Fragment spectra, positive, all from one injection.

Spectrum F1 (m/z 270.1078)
84.0808 8 <C5H10N+ (C6H6N2O5 lost)>
116.9825 3
125.0705 6 <C6H9N2O+ (C5H7NO4 lost)>
127.0865 3
134.0268 2
153.0660 4 <C7H9N2O2+ (C4H7NO3 lost)>
155.0812 3
162.9880 3
180.9984 6
182.0746 10
195.0762 100 <C9H11N2O3+ (C2H5NO2 lost)>
206.0918 3
228.0794 5
252.0971 3
270.1115 28
What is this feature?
Likely formula C11H15N3O5 ([M+H]+, ion C11H16N3O5+). Class: Carboxylic acids and derivatives. (p = 0.95). Eluted at 7.2 min.
Chance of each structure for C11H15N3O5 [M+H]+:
- O=C(O)CNC(=O)CC1NC(=O)C2CCCN2C1=O (in silico) 0.16
- something else 0.84

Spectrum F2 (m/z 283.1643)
100.0755 100 <C5H10NO+ (C9H13NO3 lost)>
137.0457 4
151.0614 4
169.1333 86 <C9H17N2O+ (C5H6O3 lost)>
174.0910 12 <C11H12NO+ (C3H11NO3 lost)>
186.0910 12 <C12H12NO+ (C2H11NO3 lost)>
223.0710 4
240.0326 3
247.0826 4
254.0476 32
265.0943 3
266.0475 27
266.1376 4 <C14H20NO4+ (NH3 lost)>
283.1646 72 <C14H23N2O4+ (precursor)>
Best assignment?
Composition C14H23N2O4+; not identified further. (p = 0.97). Eluted at 7.4 min.

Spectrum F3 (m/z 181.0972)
56.0497 1
65.0386 1
69.0336 1
70.0651 23 <C4H8N+ (C5H5NO2 lost)>
93.0695 1
97.0756 1
98.0597 1
105.0335 1
109.0758 1
111.0437 3 <C6H7O2+ (C3H6N2 lost)>
114.0547 2 <C5H8NO2+ (C4H5N lost)>
121.0672 1
121.0758 7 <C7H9N2+ (C2H4O2 lost)>
124.0497 2
125.0595 5 <C7H9O2+ (C2H4N2 lost)>
125.0705 17 <C6H9N2O+ (C3H4O lost)>
133.0757 1
135.0548 2 <C7H7N2O+ (C2H6O lost)>
135.0801 2
135.0912 5 <C8H11N2+ (CH2O2 lost)>
139.0384 1
139.0859 1
142.0609 1
145.0758 2
149.0231 16
153.0544 10
153.0653 2
153.1020 44 <C8H13N2O+ (CO lost)>
163.0383 1
163.0503 2
163.0863 19 <C9H11N2O+ (H2O lost)>
181.0966 100 <C9H13N2O2+ (precursor)>
What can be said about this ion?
Composition C9H13N2O2+; not identified further. (p = 0.99). Eluted at 7.4 min.

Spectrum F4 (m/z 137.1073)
57.0701 1 <C4H9+ (C4H4N2 lost)>
67.0543 1 <C5H7+ (C3H6N2 lost)>
79.0538 1 <C6H7+ (C2H6N2 lost)>
81.0698 6 <C6H9+ (C2H4N2 lost)>
91.0542 1 <C7H7+ (CH6N2 lost)>
95.0600 1 <C5H7N2+ (C3H6 lost)>
95.0854 6 <C7H11+ (CH2N2 lost)>
108.0682 2 <C6H8N2+•>
109.0648 1
109.0758 2 <C6H9N2+ (C2H4 lost)>
119.0235 1
119.0491 1
122.0360 1
137.1071 100 <C8H13N2+ (precursor)>
What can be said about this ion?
Composition C8H13N2+; not identified further. (p = 0.99). Eluted at 7.3 min.

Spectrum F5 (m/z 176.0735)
55.0544 2
56.0497 10 <C3H6N+ (C4H8O2S lost)>
58.0654 31 <C3H8N+ (C4H6O2S lost)>
73.0106 9 <C3H5S+ (C4H9NO2 lost)>
84.0807 3
89.0416 9 <C4H9S+ (C3H5NO2 lost)>
90.0370 12 <C3H8NS+ (C4H6O2 lost)>
96.0808 2
98.0600 6 <C5H8NO+ (C2H6OS lost)>
102.0548 6 <C4H8NO2+ (C3H6S lost)>
112.0213 2
113.0418 5 <C6H9S+ (CH5NO2 lost)>
114.0370 2
114.0544 3
116.0704 8 <C5H10NO2+ (C2H4S lost)>
130.0318 4 <C5H8NOS+ (C2H6O lost)>
130.0684 73 <C6H12NS+ (CH2O2 lost)>
130.1223 2
133.9909 2
134.0807 2
140.1070 2
148.0756 2
158.0275 2
158.0632 21 <C7H12NOS+ (H2O lost)>
158.0809 14
159.0344 2
159.0471 2
176.0732 100 <C7H14NO2S+ (precursor)>
Annotation?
Composition C7H14NO2S+; not identified further. Class: Carboxylic acids and derivatives. (p = 1.00). Eluted at 7.2 min.

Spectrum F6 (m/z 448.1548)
72.0808 6 <C4H10N+>
75.0515 6
84.0443 36 <C4H6NO+>
93.8735 5
102.0548 56 <C4H8NO2+>
110.0601 15 <C6H8NO+>
130.0495 7 <C5H8NO3+>
144.0655 29 <C6H10NO3+>
148.0604 24 <C5H10NO4+>
158.8127 6
172.0598 51 <C7H10NO4+>
195.0764 7 <C9H11N2O3+>
213.0851 6
214.0709 12 <C9H12NO5+>
241.0817 54 <C10H13N2O5+>
254.0746 9
259.0920 100 <C10H15N2O6+ (C7H11NO5 lost)>
277.1026 9 <C10H17N2O7+ (C7H9NO4 lost)>
301.1033 10 <C12H17N2O7+ (C5H9NO4 lost)>
340.6998 6
342.3766 6
353.4202 7
445.9728 7
Identity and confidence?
Likely formula C17H25N3O11 ([M+H]+, ion C17H26N3O11+). (p = 0.96). Eluted at 7.2 min.
Chance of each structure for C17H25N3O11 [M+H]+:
- CC(=O)NC(CCC(=O)O)C(=O)NC(CCC(=O)O)C(=O)NC(CCC(=O)O)C(=O)O (in silico) 0.20
- something else 0.80

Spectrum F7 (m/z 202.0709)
60.0446 45 <C2H6NO+ (C6H6O4 lost)>
61.0109 6
70.0653 6 <C4H8N+ (C4H4O5 lost)>
71.0490 6 <C4H7O+ (C4H5NO4 lost)>
72.0443 15 <C3H6NO+ (C5H6O4 lost)>
81.0333 6 <C5H5O+ (C3H7NO4 lost)>
84.0442 9 <C4H6NO+ (C4H6O4 lost)>
88.0392 7 <C3H6NO2+ (C5H6O3 lost)>
96.0442 35 <C5H6NO+ (C3H6O4 lost)>
97.0286 10 <C5H5O2+ (C3H7NO3 lost)>
98.0599 28 <C5H8NO+ (C3H4O4 lost)>
102.0373 8
112.0392 26 <C5H6NO2+ (C3H6O3 lost)>
113.0230 28 <C5H5O3+ (C3H7NO2 lost)>
113.0595 8 <C6H9O2+ (C2H3NO3 lost)>
114.0548 51 <C5H8NO2+ (C3H4O3 lost)>
124.0394 30 <C6H6NO2+ (C2H6O3 lost)>
125.0232 32 <C6H5O3+ (C2H7NO2 lost)>
127.0389 8 <C6H7O3+ (C2H5NO2 lost)>
128.0705 5 <C6H10NO2+ (C2H2O3 lost)>
137.0837 10
138.0549 8 <C7H8NO2+ (CH2O2 + H2O lost)>
142.0498 100 <C6H8NO3+ (C2H4O2 lost)>
142.0859 10
143.0332 6 <C6H7O4+ (C2H5NO lost)>
143.0895 6
154.0859 8
156.0648 31 <C7H10NO3+ (CH2O2 lost)>
156.1019 13
158.0715 12
160.0602 42 <C6H10NO4+ (C2H2O lost)>
166.0865 12
174.0204 6
184.0600 12 <C8H10NO4+ (H2O lost)>
184.0964 46
202.0699 13 <C8H12NO5+ (precursor)>
Annotation?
Composition C8H12NO5+; not identified further. (p = 1.00). Eluted at 7.2 min.
Chance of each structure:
- CC(=O)NC1C(=O)OC(CO)C(O)C1O as [M+H-H2O]+ 0.29
- CC(=O)NC1=CC(O)C(CO)OC1=O as [M+H]+ 0.12
- CC(=O)NC1C2OCC(O2)C2OC12O as [M+H]+ 0.05
- something else 0.54

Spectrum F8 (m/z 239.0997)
84.0807 1
89.0595 1
92.0789 1
129.9483 1
143.1627 1
151.0840 7 <C6H12N2NaO+ (C3H4O3 lost)>
152.0316 3 <C5H7NNaO3+ (C4H9NO lost)>
179.0788 4 <C7H12N2NaO2+ (C2H4O2 lost)>
182.0799 1
193.0947 1
194.0421 36 <C7H9NNaO4+ (C2H7N lost)>
197.0892 4 <C7H14N2NaO3+ (C2H2O lost)>
211.1067 1
221.0954 3
221.1286 1
239.0996 100 <C9H16N2NaO4+ (precursor)>
Best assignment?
Likely formula C9H16N2O4 ([M+Na]+, ion C9H16N2NaO4+). Class: Carboxylic acids and derivatives. (p = 0.97). Eluted at 7.4 min.
Chance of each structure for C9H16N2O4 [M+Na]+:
- N-acetyltheanine, CCNC(=O)CCC(NC(C)=O)C(=O)O 0.18
- something else 0.82

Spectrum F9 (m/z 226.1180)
57.0337 7 <C3H5O+ (C7H11N3O2 lost)>
67.0178 3
70.0650 16 <C4H8N+ (C6H8N2O3 lost)>
81.0333 2
84.0442 3
95.0235 3
97.0282 3
101.0594 6 <C5H9O2+ (C5H7N3O lost)>
110.0598 6 <C6H8NO+ (C4H8N2O2 lost)>
112.0503 100 <C4H6N3O+ (C6H10O2 lost)>
112.0753 10 <C6H10NO+ (C4H6N2O2 lost)>
113.0345 12 <C4H5N2O2+ (C6H11NO lost)>
126.0544 9 <C6H8NO2+ (C4H8N2O lost)>
128.0446 5 <C4H6N3O2+ (C6H10O lost)>
129.0488 3
130.0491 2
140.0704 4 <C7H10NO2+ (C3H6N2O lost)>
152.0699 3
162.0910 2
180.0651 11 <C9H10NO3+ (CH6N2 lost)>
180.1012 7
181.0966 16 <C9H13N2O2+ (CH3NO lost)>
190.0857 12
198.0754 2
208.0279 6
208.0588 3
208.0960 27
209.0451 7
209.0917 94 <C10H13N2O3+ (NH3 lost)>
Which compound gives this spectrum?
Best ion formula, uncertain: C10H16N3O3+. (p = 0.63). Eluted at 7.3 min.

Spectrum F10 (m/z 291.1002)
56.0498 3
70.0652 16 <C4H8N+>
84.0443 25 <C4H6NO+>
84.0805 2
116.0705 100 <C5H10NO2+ (C6H9NO3S lost)>
148.0424 15 <C5H10NO2S+ (C6H9NO3 lost)>
176.0373 34 <C6H10NO3S+ (C5H9NO2 lost)>
181.0970 4 <C9H13N2O2+ (C2H6O3S lost)>
186.1120 10 <C9H16NO3+ (C2H3NO2S lost)>
199.1081 5 <C9H15N2O3+ (C2H4O2S lost)>
227.1022 48 <C10H15N2O4+ (CH4OS lost)>
245.0941 2
Identity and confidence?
Likely formula C11H18N2O5S ([M+H]+, ion C11H19N2O5S+). Class: Carboxylic acids and derivatives. (p = 0.81). Eluted at 7.5 min.
Chance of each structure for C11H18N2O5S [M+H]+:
- CS(=O)CCC(NC=O)C(=O)N1CCCC1C(=O)O (in silico) 0.16
- something else 0.84

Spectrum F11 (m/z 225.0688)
140.0163 10 <C6H6NOS+ (C4H7NO lost)>
149.0052 3
152.0704 2
166.0318 64 <C8H8NOS+ (C2H5NO lost)>
167.0159 6 <C8H7O2S+ (C2H6N2 lost)>
182.0268 2
190.0317 4 <C10H8NOS+ (H2O + NH3 lost)>
208.0423 100 <C10H10NO2S+ (NH3 lost)>
Identity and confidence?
Composition C10H13N2O2S+; not identified further. (p = 0.99). Eluted at 7.4 min.

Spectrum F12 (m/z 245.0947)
86.0599 3
86.0962 58 <C5H12N+ (C5H5NO3S lost)>
132.0653 100 <C5H10NO3+ (C5H7NS lost)>
181.1329 2
199.1437 5
214.0527 4 <C9H12NO3S+ (CH5N lost)>
245.0950 28 <C10H17N2O3S+ (precursor)>
Annotation?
Likely formula C10H16N2O3S ([M+H]+, ion C10H17N2O3S+). Class: Carboxylic acids and derivatives. (p = 0.75). Eluted at 7.2 min.

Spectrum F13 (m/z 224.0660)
57.0337 16 <C3H5O+ (C6H5N3O3 lost)>
67.0179 6 <C4H3O+ (C5H7N3O3 lost)>
87.0439 2
97.0283 10 <C5H5O2+ (C4H5N3O2 lost)>
110.0347 27 <C4H4N3O+ (C5H6O3 lost)>
115.0386 3
128.0452 100 <C4H6N3O2+ (C5H4O2 lost)>
136.0504 5 <C6H6N3O+ (C3H4O3 lost)>
152.0452 4
178.0608 2
182.0558 5 <C7H8N3O3+ (C2H2O lost)>
206.0558 4
224.0663 14 <C9H10N3O4+ (precursor)>
Which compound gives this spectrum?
Composition C9H10N3O4+; not identified further. (p = 0.98). Eluted at 7.3 min.

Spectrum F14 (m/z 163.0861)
55.0180 2
109.0759 3 <C6H9N2+ (C3H2O lost)>
116.9661 2
120.0442 68 <C7H6NO+ (C2H5N lost)>
121.0760 4 <C7H9N2+ (C2H2O lost)>
125.0707 2
133.0759 6 <C8H9N2+ (CH2O lost)>
135.0914 27 <C8H11N2+ (CO lost)>
139.9819 7
145.0756 5 <C9H9N2+ (H2O lost)>
146.0595 5 <C9H8NO+ (NH3 lost)>
163.0863 100 <C9H11N2O+ (precursor)>
What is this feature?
Composition C9H11N2O+; not identified further. (p = 0.97). Eluted at 7.4 min.

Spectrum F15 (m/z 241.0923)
57.0337 15 <C3H5O+ (C6H8N4O3 lost)>
67.0177 6 <C4H3O+ (C5H10N4O3 lost)>
84.0442 5 <C4H6NO+ (C5H7N3O3 lost)>
95.0490 6 <C6H7O+ (C3H6N4O3 lost)>
97.0282 11 <C5H5O2+ (C4H8N4O2 lost)>
101.0708 8 <C4H9N2O+ (C5H4N2O3 lost)>
110.0347 43 <C4H4N3O+ (C5H9NO3 lost)>
112.0214 14
115.0386 5 <C5H7O3+ (C4H6N4O lost)>
127.0612 48 <C4H7N4O+ (C5H6O3 lost)>
128.0452 100 <C4H6N3O2+ (C5H7NO2 lost)>
129.0659 3
130.0495 3
136.0504 6 <C6H6N3O+ (C3H7NO3 lost)>
152.0452 8 <C6H6N3O2+ (C3H7NO2 lost)>
154.0611 2
164.0450 3
170.0558 6 <C6H8N3O3+ (C3H5NO lost)>
178.0609 3
182.0556 7 <C7H8N3O3+ (C2H5NO lost)>
206.0552 6 <C9H8N3O3+ (H2O + NH3 lost)>
224.0659 19 <C9H10N3O4+ (NH3 lost)>
241.0922 13 <C9H13N4O4+ (precursor)>
Which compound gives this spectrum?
Composition C9H13N4O4+; not identified further. (p = 1.00). Eluted at 7.3 min.

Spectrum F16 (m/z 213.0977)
109.0759 5 <C6H9N2+ (C2H4N2O3 lost)>
121.0759 6 <C7H9N2+ (CH4N2O3 lost)>
133.0760 3
137.0709 4
149.0708 25
151.0864 4
167.0813 30
170.0796 12 <C6H10N4O2+•>
177.0656 3
185.1031 100 <C7H13N4O2+ (CO lost)>
195.0764 8
What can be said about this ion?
Likely formula C8H12N4O3 ([M+H]+, ion C8H13N4O3+). Class: Diazines. (p = 0.99). Eluted at 7.4 min.
Chance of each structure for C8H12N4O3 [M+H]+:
- CN(C=O)c1c(N)n(C)c(=O)n(C)c1=O 0.44
- something else 0.56

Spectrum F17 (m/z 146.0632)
53.0389 4 <C4H5+ (C2H7NOS lost)>
54.0341 1
55.0182 2
55.0545 58 <C4H7+ (C2H5NOS lost)>
56.0497 3 <C3H6N+ (C3H6OS lost)>
58.9952 5 <C2H3S+ (C4H9NO lost)>
61.0108 54 <C2H5S+ (C4H7NO lost)>
65.0057 22 <CH5OS+ (C5H7N lost)>
67.0543 3 <C5H7+ (CH5NOS lost)>
70.0652 10 <C4H8N+ (C2H4OS lost)>
72.0444 3 <C3H6NO+ (C3H6S lost)>
75.0262 13 <C3H7S+ (C3H5NO lost)>
81.0334 15 <C5H5O+ (CH7NS lost)>
82.0650 51 <C5H8N+ (CH4OS lost)>
86.9900 2
87.0262 49 <C4H7S+ (C2H5NO lost)>
98.0599 39 <C5H8NO+ (CH4S lost)>
100.0756 11 <C5H10NO+ (CH2S lost)>
101.0418 54 <C5H9S+ (CH3NO lost)>
104.0163 1
118.0648 3
129.0367 18 <C6H9OS+ (NH3 lost)>
146.0631 100 <C6H12NOS+ (precursor)>
Best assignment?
Composition C6H12NOS+; not identified further. Class: Sulfoxides. (p = 1.00). Eluted at 7.4 min.

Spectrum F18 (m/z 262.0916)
85.0283 2
98.0599 23 <C5H8NO+ (C5H8O6 lost)>
101.0232 12 <C4H5O3+ (C6H11NO4 lost)>
116.0704 27 <C5H10NO2+ (C5H6O5 lost)>
138.0550 3
144.0653 100 <C6H10NO3+ (C4H6O4 lost)>
152.0704 2
162.0759 14 <C6H12NO4+ (C4H4O3 lost)>
172.0425 4
173.0458 7
180.0652 21 <C9H10NO3+ (CH6O4 lost)>
198.0756 10 <C9H12NO4+ (CH2O2 + H2O lost)>
216.0864 14 <C9H14NO5+ (CH2O2 lost)>
244.0807 10 <C10H14NO6+ (H2O lost)>
262.0918 2 <C10H16NO7+ (precursor)>
What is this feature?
Composition C10H16NO7+; not identified further. Class: Carboxylic acids and derivatives. (p = 1.00). Eluted at 7.4 min.

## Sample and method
Organism or sample type: Homo sapiens
Method: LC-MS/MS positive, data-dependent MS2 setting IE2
Treatment: nonsmokers
Material: urine
Data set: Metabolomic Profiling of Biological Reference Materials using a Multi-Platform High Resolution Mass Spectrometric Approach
